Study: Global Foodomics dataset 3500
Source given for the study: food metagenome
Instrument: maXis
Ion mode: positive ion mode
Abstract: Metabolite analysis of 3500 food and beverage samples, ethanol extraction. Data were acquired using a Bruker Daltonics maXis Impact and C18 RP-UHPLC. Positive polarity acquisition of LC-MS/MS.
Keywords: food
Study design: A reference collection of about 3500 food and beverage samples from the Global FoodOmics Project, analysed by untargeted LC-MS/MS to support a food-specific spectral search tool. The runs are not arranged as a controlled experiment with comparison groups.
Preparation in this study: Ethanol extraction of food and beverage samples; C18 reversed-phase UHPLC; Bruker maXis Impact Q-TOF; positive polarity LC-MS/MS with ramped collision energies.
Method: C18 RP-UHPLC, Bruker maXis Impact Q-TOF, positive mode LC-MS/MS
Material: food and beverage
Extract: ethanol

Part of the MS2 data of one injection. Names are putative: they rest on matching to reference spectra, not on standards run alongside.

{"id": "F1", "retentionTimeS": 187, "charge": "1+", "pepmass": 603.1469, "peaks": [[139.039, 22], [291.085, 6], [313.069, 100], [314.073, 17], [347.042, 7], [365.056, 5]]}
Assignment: Ion formula C30H28NaO12+; adduct and structure open. Likely class: Flavonoids. Confidence 0.98.
Peak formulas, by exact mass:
m/z 313.069 C15H14NaO6+
m/z 291.085 C13H16NaO6+
m/z 139.039 C7H7O3+

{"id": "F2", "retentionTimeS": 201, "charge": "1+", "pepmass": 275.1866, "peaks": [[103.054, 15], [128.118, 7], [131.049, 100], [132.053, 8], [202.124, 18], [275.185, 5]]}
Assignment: Likely formula C15H22N4O ([M+H]+, ion C15H23N4O+). Likely class: Cinnamic acids and derivatives. Confidence 0.97.
Peak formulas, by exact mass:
m/z 275.185 C15H23N4O+ precursor
m/z 131.049 C9H7O+
m/z 128.118 C6H14N3+
m/z 103.054 C8H7+
Possible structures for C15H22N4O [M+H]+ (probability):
0.18 CNC(=N)NCCCCNC(=O)C=Cc1ccccc1 (in silico)
0.82 something else

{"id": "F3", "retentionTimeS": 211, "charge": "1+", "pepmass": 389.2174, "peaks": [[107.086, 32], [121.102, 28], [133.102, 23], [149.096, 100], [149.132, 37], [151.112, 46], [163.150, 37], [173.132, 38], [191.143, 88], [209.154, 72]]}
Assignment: Likely formula C19H32O8 ([M+H]+, ion C19H33O8+). Likely class: Fatty Acyls. Confidence 0.97.
Peak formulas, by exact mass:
m/z 209.154 C13H21O2+
m/z 191.143 C13H19O+
m/z 173.132 C13H17+
m/z 151.112 C10H15O+
m/z 149.132 C11H17+
m/z 149.096 C10H13O+
m/z 133.102 C10H13+
m/z 121.102 C9H13+
m/z 107.086 C8H11+

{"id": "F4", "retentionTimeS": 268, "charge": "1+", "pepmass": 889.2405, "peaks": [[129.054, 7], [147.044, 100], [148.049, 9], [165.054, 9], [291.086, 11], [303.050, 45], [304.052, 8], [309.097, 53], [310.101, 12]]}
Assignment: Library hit: camelliquercetiside C; C41H44O22; [M+H]+; CC1OC(OCC2OC(Oc3c(-c4ccc(O)c(O)c4)oc4cc(O)cc(O)c4c3=O)C(OC(=O)C=Cc3ccc(O)cc3)C(OC3OCC(O)C(O)C3O)C2O)C(O)C(O)C1O. Regioisomers cannot be ruled out by MS2. Compound class: Flavonoids.
Peak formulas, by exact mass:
m/z 309.097 C15H17O7+
m/z 303.050 C15H11O7+
m/z 291.086 C15H15O6+
m/z 165.054 C9H9O3+
m/z 147.044 C9H7O2+
m/z 129.054 C6H9O3+

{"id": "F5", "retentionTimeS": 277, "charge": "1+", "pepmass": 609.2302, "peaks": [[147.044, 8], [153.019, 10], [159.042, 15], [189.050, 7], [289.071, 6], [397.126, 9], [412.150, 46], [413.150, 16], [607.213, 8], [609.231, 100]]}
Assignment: Likely formula C31H38O11 ([M+Na]+, ion C31H38NaO11+). Confidence 0.96.
Peak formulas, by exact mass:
m/z 609.231 C31H38NaO11+ precursor
m/z 412.150 C21H25NaO7+•
m/z 397.126 C20H22NaO7+
m/z 289.071 C15H13O6+
m/z 159.042 C8H8NaO2+
m/z 153.019 C7H5O4+
m/z 147.044 C9H7O2+
Possible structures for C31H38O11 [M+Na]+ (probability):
0.10 COc1cc(C(O)C(CO)Oc2c(OC)cc(C3Oc4c(OC)cc(CCCO)cc4C3CO)cc2OC)ccc1O
0.06 COc1cc(CC2COC(c3cc(OC)c(OC(CO)C(O)c4ccc(O)c(OC)c4)c(OC)c3)C2CO)ccc1O
0.03 COc1ccc(C(O)C(CO)Oc2c(OC)cc(C3Oc4c(OC)cc(CCCO)cc4C3CO)cc2OC)cc1O
0.81 something else

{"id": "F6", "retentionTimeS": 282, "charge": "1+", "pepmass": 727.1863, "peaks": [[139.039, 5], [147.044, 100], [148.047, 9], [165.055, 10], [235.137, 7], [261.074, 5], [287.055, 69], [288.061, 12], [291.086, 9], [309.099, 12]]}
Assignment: Ion formula C35H35O17+; adduct and structure open. Likely class: Flavonoids. Confidence 1.00.
Peak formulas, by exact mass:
m/z 291.086 C15H15O6+
m/z 287.055 C15H11O6+
m/z 165.055 C9H9O3+
m/z 147.044 C9H7O2+
m/z 139.039 C7H7O3+

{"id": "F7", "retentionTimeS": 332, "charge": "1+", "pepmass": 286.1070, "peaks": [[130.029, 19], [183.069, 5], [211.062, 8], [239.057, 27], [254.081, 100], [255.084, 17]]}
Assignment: Likely formula C16H15NO4 ([M+H]+, ion C16H16NO4+). Confidence 0.98.
Peak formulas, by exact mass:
m/z 254.081 C15H12NO3+
m/z 239.057 C14H9NO3+•
Possible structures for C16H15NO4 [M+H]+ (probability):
0.21 COC(=O)c1ccccc1N=Cc1ccc(O)c(OC)c1
0.79 something else

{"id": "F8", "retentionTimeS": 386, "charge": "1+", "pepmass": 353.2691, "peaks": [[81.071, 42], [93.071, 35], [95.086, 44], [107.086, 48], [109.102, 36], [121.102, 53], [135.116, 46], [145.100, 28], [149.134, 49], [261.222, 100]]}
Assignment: Ion formula C21H37O4+; adduct and structure open. Confidence 1.00.
Peak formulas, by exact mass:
m/z 261.222 C18H29O+
m/z 145.100 C11H13+
m/z 135.116 C10H15+
m/z 121.102 C9H13+
m/z 109.102 C8H13+
m/z 107.086 C8H11+
m/z 95.086 C7H11+

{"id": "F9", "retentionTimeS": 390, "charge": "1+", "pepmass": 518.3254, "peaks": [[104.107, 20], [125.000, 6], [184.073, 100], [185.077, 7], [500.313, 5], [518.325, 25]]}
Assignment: Level 3: LPC 18:3 | C26H48NO7P | [M+H]+.
Peak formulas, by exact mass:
m/z 518.325 C26H49NO7P+ precursor
m/z 500.313 C26H47NO6P+
m/z 184.073 C5H15NO4P+
m/z 125.000 C2H6O4P+
m/z 104.107 C5H14NO+

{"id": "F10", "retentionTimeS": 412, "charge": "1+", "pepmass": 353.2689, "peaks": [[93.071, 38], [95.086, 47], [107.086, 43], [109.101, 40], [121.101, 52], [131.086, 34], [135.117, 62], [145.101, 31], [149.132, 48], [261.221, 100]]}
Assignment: Likely formula C21H36O4 ([M+H]+, ion C21H37O4+). Confidence 0.93.
Peak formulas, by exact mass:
m/z 261.221 C18H29O+
m/z 149.132 C11H17+
m/z 145.101 C11H13+
m/z 135.117 C10H15+
m/z 131.086 C10H11+
m/z 121.101 C9H13+
m/z 109.101 C8H13+
m/z 107.086 C8H11+
m/z 95.086 C7H11+
m/z 93.071 C7H9+

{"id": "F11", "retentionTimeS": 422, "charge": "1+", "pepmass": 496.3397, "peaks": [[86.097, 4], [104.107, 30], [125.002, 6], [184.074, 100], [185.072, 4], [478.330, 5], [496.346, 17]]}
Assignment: Fragments are those of a lysophosphatidylcholine. Mass fits LPC 16:0, C24H50NO7P, as [M+H]+.
Peak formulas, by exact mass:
m/z 478.330 C24H49NO6P+
m/z 184.074 C5H15NO4P+
m/z 104.107 C5H14NO+
m/z 86.097 C5H12N+

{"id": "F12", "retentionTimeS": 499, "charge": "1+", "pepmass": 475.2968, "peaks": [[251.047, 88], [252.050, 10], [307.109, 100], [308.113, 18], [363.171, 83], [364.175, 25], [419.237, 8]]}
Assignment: Likely formula C28H43O4P ([M+H]+, ion C28H44O4P+). Likely class: Organic phosphoric acids and derivatives. Confidence 0.90.
Peak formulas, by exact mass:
m/z 363.171 C20H28O4P+
m/z 307.109 C16H20O4P+
m/z 251.047 C12H12O4P+
Possible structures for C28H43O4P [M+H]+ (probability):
0.30 bis(2,4-ditert-butylphenyl) hydrogen phosphate, CC(C)(C)c1ccc(OP(=O)(O)Oc2ccc(C(C)(C)C)cc2C(C)(C)C)c(C(C)(C)C)c1
0.07 bis(2,6-ditert-butylphenyl) hydrogen phosphate, CC(C)(C)c1cccc(C(C)(C)C)c1OP(=O)(O)Oc1c(C(C)(C)C)cccc1C(C)(C)C
0.04 CC(C)(C)CC(C)(C)c1ccc(OP(=O)(O)Oc2ccc(C(C)(C)CC(C)(C)C)cc2)cc1
0.03 bis(3,5-ditert-butylphenyl) hydrogen phosphate, CC(C)(C)c1cc(OP(=O)(O)Oc2cc(C(C)(C)C)cc(C(C)(C)C)c2)cc(C(C)(C)C)c1
0.56 something else

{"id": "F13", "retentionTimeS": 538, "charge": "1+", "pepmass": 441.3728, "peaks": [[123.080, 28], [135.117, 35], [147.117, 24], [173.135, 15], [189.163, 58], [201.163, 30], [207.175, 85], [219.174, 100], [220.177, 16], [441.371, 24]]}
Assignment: Ion formula C30H49O2+; adduct and structure open. Confidence 1.00.
Peak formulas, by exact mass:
m/z 441.371 C30H49O2+ precursor
m/z 219.174 C15H23O+
m/z 207.175 C14H23O+
m/z 201.163 C15H21+
m/z 189.163 C14H21+
m/z 147.117 C11H15+
m/z 135.117 C10H15+
m/z 123.080 C8H11O+

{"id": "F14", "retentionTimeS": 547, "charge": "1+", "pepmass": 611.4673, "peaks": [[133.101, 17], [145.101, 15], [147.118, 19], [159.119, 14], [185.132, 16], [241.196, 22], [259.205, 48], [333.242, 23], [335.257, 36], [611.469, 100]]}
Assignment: Ion formula C39H63O5+; adduct and structure open. Confidence 0.99.
Peak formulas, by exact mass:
m/z 611.469 C39H63O5+ precursor
m/z 335.257 C21H35O3+
m/z 333.242 C21H33O3+
m/z 259.205 C18H27O+
m/z 241.196 C18H25+
m/z 185.132 C14H17+
m/z 147.118 C11H15+
m/z 145.101 C11H13+
m/z 133.101 C10H13+

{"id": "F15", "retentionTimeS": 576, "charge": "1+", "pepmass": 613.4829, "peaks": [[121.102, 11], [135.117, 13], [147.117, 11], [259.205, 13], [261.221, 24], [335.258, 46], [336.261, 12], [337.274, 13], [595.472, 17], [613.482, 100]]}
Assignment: Ion formula C39H65O5+; adduct and structure open. Likely class: Glycerolipids. Confidence 1.00.
Peak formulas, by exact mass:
m/z 613.482 C39H65O5+ precursor
m/z 595.472 C39H63O4+
m/z 337.274 C21H37O3+
m/z 335.258 C21H35O3+
m/z 261.221 C18H29O+
m/z 259.205 C18H27O+
m/z 147.117 C11H15+
m/z 135.117 C10H15+
m/z 121.102 C9H13+

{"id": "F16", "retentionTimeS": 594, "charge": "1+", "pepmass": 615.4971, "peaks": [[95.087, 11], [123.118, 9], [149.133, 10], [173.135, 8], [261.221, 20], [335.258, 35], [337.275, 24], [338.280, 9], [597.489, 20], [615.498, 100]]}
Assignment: Tentative composition C39H67O5+.
Peak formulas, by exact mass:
m/z 615.498 C39H67O5+ precursor
m/z 597.489 C39H65O4+
m/z 337.275 C21H37O3+
m/z 335.258 C21H35O3+
m/z 261.221 C18H29O+
m/z 149.133 C11H17+
m/z 123.118 C9H15+

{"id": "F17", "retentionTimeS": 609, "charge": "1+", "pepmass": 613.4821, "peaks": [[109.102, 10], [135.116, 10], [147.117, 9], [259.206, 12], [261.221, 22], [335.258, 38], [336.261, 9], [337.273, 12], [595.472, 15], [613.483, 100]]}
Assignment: Ion formula C39H65O5+; adduct and structure open. Likely class: Glycerolipids. Confidence 1.00.
Peak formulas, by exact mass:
m/z 613.483 C39H65O5+ precursor
m/z 595.472 C39H63O4+
m/z 337.273 C21H37O3+
m/z 335.258 C21H35O3+
m/z 261.221 C18H29O+
m/z 259.206 C18H27O+
m/z 147.117 C11H15+
m/z 135.116 C10H15+
m/z 109.102 C8H13+

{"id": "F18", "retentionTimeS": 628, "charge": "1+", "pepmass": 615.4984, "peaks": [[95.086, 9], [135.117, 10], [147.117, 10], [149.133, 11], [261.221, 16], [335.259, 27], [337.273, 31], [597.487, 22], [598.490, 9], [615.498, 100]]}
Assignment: Ion formula C39H67O5+; adduct and structure open. Likely class: Glycerolipids. Confidence 1.00.
Peak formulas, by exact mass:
m/z 615.498 C39H67O5+ precursor
m/z 597.487 C39H65O4+
m/z 337.273 C21H37O3+
m/z 335.259 C21H35O3+
m/z 261.221 C18H29O+
m/z 149.133 C11H17+
m/z 147.117 C11H15+
m/z 135.117 C10H15+
m/z 95.086 C7H11+

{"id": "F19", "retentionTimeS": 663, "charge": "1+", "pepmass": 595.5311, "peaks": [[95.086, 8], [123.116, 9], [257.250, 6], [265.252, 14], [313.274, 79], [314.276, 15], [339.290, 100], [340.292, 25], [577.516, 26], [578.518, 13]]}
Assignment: Tentative composition C37H71O5+.
Peak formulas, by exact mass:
m/z 339.290 C21H39O3+
m/z 313.274 C19H37O3+
m/z 265.252 C18H33O+
m/z 123.116 C9H15+
m/z 95.086 C7H11+
